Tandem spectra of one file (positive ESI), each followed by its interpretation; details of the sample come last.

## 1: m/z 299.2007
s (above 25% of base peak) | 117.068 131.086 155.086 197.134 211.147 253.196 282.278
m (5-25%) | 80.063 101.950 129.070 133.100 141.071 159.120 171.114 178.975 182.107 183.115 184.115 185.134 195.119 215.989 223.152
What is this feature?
Composition C20H27O2+; not identified further. Retention 3.7 min.
Possible structures for C20H28O3 [M+H-H2O]+ (probability): CC(C)c1ccc2c(c1)C(O)CC1C(C)(C(=O)O)CCCC21C (0.15); other (0.85)

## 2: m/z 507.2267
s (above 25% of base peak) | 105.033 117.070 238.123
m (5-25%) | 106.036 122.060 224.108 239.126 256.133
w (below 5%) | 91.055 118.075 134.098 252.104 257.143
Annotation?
Asperphenamate, O=C(NC(COC(=O)C(Cc1ccccc1)NC(=O)c1ccccc1)Cc1ccccc1)c1ccccc1; C32H30N2O4, [M+H]+. No standard was run. Likely class: Carboxylic acids and derivatives. Retention 3.8 min.
Possible structures for C32H30N2O4 [M+H]+ (probability): Asperphenamate, O=C(NC(COC(=O)C(Cc1ccccc1)NC(=O)c1ccccc1)Cc1ccccc1)c1ccccc1 (0.99); other (0.01)

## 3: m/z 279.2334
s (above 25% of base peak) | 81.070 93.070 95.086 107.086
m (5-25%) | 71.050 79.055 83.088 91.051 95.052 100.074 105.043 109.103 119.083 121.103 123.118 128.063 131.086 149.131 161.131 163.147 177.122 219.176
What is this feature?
Composition C18H31O2+; not identified further. Retention 4.4 min.

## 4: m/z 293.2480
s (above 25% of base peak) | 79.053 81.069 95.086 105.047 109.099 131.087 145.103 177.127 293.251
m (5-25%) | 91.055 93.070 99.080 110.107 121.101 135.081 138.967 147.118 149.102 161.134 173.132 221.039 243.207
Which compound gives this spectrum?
Composition C19H33O2+; not identified further. Retention 4.4 min.

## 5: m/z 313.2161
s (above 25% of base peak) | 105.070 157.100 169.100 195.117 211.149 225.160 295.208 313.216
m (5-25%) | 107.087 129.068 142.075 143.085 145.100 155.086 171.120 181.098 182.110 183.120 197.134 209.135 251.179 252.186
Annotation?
Composition C21H29O2+; not identified further. Retention 4.0 min.
Possible structures (probability): CC(=O)C1(O)CCC2C3C(O)CC4=CC(O)CCC4(C)C3CCC21C as [M+H-2H2O]+ (0.21); CC(=O)C1(O)CCC2C3=CC=C4CC(O)CCC4(C)C3CCC21C as [M+H-H2O]+ (0.09); CC(=O)C1(O)CCC2C3CC(O)C45CC4CCC5(C)C3C(O)CC21C as [M+H-2H2O]+ (0.04); CC(=O)C1CCC2(O)C3CC=C4CC(O)CCC4(C)C3CC(O)C12C as [M+H-2H2O]+ (0.03); other (0.63)

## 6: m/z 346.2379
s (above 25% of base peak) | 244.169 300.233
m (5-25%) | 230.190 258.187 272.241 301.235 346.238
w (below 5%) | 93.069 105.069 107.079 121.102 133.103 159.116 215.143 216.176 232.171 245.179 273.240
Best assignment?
Likely formula C21H31NO3 ([M+H]+, ion C21H32NO3+). Retention 3.9 min.

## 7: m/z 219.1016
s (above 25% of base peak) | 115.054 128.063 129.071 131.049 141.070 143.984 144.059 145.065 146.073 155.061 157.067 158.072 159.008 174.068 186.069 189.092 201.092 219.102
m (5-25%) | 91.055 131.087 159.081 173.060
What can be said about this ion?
Composition C13H15O3+; not identified further. Retention 2.3 min.
Possible structures for C13H16O4 [M+H-H2O]+ (probability): COc1cc(C2OCC3COCC32)ccc1O (0.45); COc1cc(C23COCC2COC3)ccc1O (0.07); COc1c(O)cccc1C1OCC2COCC21 (0.06); other (0.42)

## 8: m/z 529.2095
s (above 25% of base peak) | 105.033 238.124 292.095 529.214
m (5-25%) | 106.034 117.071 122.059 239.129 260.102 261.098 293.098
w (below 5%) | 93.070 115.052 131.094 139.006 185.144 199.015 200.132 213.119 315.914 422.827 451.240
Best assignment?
Asperphenamate, O=C(NC(COC(=O)C(Cc1ccccc1)NC(=O)c1ccccc1)Cc1ccccc1)c1ccccc1; C32H30N2O4, [M+Na]+. No standard was run. Likely class: Carboxylic acids and derivatives. Retention 3.8 min.
Possible structures for C32H30N2O4 [M+Na]+ (probability): Asperphenamate, O=C(NC(COC(=O)C(Cc1ccccc1)NC(=O)c1ccccc1)Cc1ccccc1)c1ccccc1 (0.94); other (0.06)

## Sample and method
Mass spectrometer: Maxis II HD Bruker q-TOF
Sample metadata: run type: standard
Study: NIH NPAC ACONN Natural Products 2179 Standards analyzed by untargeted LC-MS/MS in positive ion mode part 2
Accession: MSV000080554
